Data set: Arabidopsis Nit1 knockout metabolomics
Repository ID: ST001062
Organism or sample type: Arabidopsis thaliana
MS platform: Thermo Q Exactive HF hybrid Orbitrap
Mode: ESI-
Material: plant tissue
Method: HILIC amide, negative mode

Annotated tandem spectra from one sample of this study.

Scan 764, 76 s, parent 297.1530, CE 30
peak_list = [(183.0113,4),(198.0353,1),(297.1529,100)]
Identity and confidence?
Likely formula C16H26O3S ([M-H]-, ion C16H25O3S-). Likely class: Benzene and substituted derivatives. Estimated probability 0.99.
Possible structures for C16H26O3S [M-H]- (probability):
  4-decan-3-ylbenzenesulfonic acid, CCCCCCCC(CC)c1ccc(S(=O)(=O)O)cc1, p=19%
  4-decan-2-ylbenzenesulfonic acid, CCCCCCCCC(C)c1ccc(S(=O)(=O)O)cc1, p=7%
  4-decylbenzenesulfonic acid, CCCCCCCCCCc1ccc(S(=O)(=O)O)cc1, p=5%
  4-decan-5-ylbenzenesulfonic acid, CCCCCC(CCCC)c1ccc(S(=O)(=O)O)cc1, p=4%
  C10-LAS, CCCCCCC(CCC)c1ccc(S(=O)(=O)O)cc1, p=4%
  not listed, p=61%

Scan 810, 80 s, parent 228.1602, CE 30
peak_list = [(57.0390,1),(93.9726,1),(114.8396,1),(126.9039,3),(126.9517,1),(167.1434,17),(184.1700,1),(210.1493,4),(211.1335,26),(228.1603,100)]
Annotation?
Likely formula C12H23NO3 ([M-H]-, ion C12H22NO3-). Likely class: Fatty Acyls. Estimated probability 0.99.
Possible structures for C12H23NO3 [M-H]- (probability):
  12-amino-12-oxododecanoic acid, NC(=O)CCCCCCCCCCC(=O)O (in silico), p=12%
  not listed, p=88%

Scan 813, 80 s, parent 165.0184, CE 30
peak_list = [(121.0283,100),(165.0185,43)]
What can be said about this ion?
Likely formula C8H6O4 ([M-H]-, ion C8H5O4-). Estimated probability 0.99.
Possible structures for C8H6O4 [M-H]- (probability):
  Terephthalic acid, O=C(O)c1ccc(C(=O)O)cc1, p=10%
  not listed, p=90%

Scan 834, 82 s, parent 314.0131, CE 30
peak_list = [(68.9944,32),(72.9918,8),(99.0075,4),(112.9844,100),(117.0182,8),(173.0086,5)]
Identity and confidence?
No annotation.

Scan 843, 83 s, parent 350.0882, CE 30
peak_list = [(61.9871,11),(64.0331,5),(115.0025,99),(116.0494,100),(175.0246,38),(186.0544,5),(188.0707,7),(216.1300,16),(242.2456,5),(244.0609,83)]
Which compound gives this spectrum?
Ion formula probably C16H16NO8-. Estimated probability 0.82.

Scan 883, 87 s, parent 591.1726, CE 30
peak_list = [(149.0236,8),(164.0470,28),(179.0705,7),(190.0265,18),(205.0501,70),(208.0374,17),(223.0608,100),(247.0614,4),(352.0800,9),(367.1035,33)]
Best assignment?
The ion is C28H31O14-. Likely class: Cinnamic acids and derivatives. Estimated probability 1.00.

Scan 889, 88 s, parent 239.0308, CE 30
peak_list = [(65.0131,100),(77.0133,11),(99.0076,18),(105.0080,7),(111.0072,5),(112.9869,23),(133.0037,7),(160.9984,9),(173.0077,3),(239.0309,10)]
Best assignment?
Likely formula C9H8N2O6 ([M-H]-, ion C9H7N2O6-). Estimated probability 0.70.

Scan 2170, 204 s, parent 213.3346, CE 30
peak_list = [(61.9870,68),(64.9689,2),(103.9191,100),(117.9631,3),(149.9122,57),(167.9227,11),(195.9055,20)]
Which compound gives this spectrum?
Unassigned.

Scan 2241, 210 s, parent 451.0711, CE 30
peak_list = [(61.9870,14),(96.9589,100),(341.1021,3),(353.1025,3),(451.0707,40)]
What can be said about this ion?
The ion is C20H19O10S-. Estimated probability 0.97.

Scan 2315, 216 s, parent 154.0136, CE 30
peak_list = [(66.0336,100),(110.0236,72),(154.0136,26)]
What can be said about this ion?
Likely formula C6H5NO4 ([M-H]-, ion C6H4NO4-). Estimated probability 0.90.
Possible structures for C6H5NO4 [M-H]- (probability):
  Citrazinic acid, O=C(O)c1cc(O)[nH]c(=O)c1, p=14%
  O=C(O)C1=CC(O)C(=O)N=C1 (in silico), p=3%
  not listed, p=83%

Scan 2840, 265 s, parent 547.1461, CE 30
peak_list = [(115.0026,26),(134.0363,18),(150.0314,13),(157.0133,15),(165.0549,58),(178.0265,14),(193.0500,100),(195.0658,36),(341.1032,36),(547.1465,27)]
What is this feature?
Likely formula C26H28O13 ([M-H]-, ion C26H27O13-). Estimated probability 0.95.

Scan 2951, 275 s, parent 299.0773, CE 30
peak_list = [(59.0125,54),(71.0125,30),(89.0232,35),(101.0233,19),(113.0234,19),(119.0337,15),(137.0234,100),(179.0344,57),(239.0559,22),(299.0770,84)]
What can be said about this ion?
The ion is C13H15O8-. Estimated probability 1.00.

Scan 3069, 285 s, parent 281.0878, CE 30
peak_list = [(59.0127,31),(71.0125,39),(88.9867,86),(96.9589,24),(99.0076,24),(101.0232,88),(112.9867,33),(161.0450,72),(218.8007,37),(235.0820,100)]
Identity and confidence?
The ion is C10H17O9-. Estimated probability 0.98.

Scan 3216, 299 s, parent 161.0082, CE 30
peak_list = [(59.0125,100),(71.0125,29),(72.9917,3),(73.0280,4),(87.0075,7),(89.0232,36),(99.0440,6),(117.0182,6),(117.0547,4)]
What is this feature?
Ion formula probably C5H5O6-. Estimated probability 0.84.

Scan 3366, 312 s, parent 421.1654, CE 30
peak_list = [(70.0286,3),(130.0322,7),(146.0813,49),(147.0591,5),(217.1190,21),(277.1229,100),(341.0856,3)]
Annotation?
Likely formula C17H30N2O8S ([M-H]-, ion C17H29N2O8S-). Estimated probability 0.91.
Possible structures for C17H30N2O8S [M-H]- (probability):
  COC(=O)CC(SCCNC(=O)CCNC(=O)C(O)C(C)(C)CO)C(=O)OC, p=8%
  CC(C)(CO)C(O)C(=O)NCCC(=O)NCCSC(=O)CC(O)CCC(=O)O, p=4%
  not listed, p=88%

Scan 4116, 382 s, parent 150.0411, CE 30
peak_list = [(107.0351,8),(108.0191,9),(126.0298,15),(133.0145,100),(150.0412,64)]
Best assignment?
Neutral formula C5H5N5O ([M-H]-); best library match guanine, SMILES N=c1nc(O)c2nc[nH]c2[nH]1. Class: Imidazopyrimidines.

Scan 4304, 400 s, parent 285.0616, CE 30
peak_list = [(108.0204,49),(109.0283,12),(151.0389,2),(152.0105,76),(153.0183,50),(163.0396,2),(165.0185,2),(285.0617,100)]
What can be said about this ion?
No annotation.

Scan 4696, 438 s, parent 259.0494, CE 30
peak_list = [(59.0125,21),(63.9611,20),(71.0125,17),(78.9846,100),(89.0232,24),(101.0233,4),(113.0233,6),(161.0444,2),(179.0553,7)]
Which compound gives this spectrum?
The ion is C7H15O8S-. Estimated probability 0.94.

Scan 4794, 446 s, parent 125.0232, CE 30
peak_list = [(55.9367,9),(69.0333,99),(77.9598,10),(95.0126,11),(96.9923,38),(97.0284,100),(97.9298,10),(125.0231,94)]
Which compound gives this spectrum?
Likely formula C6H6O3 ([M-H]-, ion C6H5O3-). Likely class: Phenols. Estimated probability 0.94.
Possible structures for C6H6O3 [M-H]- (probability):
  2,3-dihydroxycyclohexa-2,4-dien-1-one, O=C1CC=CC(O)=C1O, p=39%
  hydroxyl methyl furfural, Cc1c(O)coc1C=O, p=9%
  Hydroxyquinol, Oc1ccc(O)c(O)c1, p=5%
  5-hydroxy-7-oxabicyclo[4.1.0]hept-3-en-2-one, O=C1C=CC(O)C2OC12, p=4%
  not listed, p=43%

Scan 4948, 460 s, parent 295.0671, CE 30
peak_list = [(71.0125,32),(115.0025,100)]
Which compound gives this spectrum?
Likely formula C10H16O10 ([M-H]-, ion C10H15O10-). Estimated probability 0.98.
Possible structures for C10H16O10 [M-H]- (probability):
  O=C(O)C=CC(=O)OC(O)C(O)C(O)C(O)C(O)CO, p=14%
  Malic acid-1-O-glucopyranoside, O=C(O)CC(OC1OC(CO)C(O)C(O)C1O)C(=O)O, p=7%
  O=CC(OC(=O)C(O)CC(=O)O)C(O)C(O)C(O)CO, p=3%
  not listed, p=76%

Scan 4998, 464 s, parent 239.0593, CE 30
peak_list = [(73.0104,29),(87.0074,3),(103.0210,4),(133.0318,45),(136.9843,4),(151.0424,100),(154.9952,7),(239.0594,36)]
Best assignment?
Ion formula probably C8H15O6S-. Estimated probability 0.80.

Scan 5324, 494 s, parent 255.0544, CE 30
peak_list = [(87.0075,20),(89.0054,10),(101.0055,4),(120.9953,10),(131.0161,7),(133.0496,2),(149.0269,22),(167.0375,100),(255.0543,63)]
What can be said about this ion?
Ion formula probably C8H15O7S-. Estimated probability 0.75.

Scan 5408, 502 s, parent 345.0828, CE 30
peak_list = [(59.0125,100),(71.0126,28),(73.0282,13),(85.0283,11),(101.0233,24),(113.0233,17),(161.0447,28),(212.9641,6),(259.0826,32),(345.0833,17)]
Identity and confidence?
The ion is C14H17O10-. Estimated probability 0.95.

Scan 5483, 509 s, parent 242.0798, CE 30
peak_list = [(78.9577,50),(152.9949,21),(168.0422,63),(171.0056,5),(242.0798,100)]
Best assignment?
The ion is C7H17NO6P-. Estimated probability 1.00.

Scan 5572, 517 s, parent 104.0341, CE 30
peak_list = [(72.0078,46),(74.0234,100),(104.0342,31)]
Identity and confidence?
Likely formula C3H7NO3 ([M-H]-, ion C3H6NO3-). Estimated probability 0.91.
Possible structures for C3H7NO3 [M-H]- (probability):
  SERINE, NC(CO)C(=O)O, p=34%
  2,3-dihydroxypropanamide, NC(=O)C(O)CO, p=13%
  not listed, p=53%

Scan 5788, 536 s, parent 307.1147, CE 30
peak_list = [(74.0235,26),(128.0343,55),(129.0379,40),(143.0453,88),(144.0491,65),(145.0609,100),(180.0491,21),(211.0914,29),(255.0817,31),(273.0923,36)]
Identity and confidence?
Likely formula C11H20N2O8 ([M-H]-, ion C11H19N2O8-). Estimated probability 0.92.
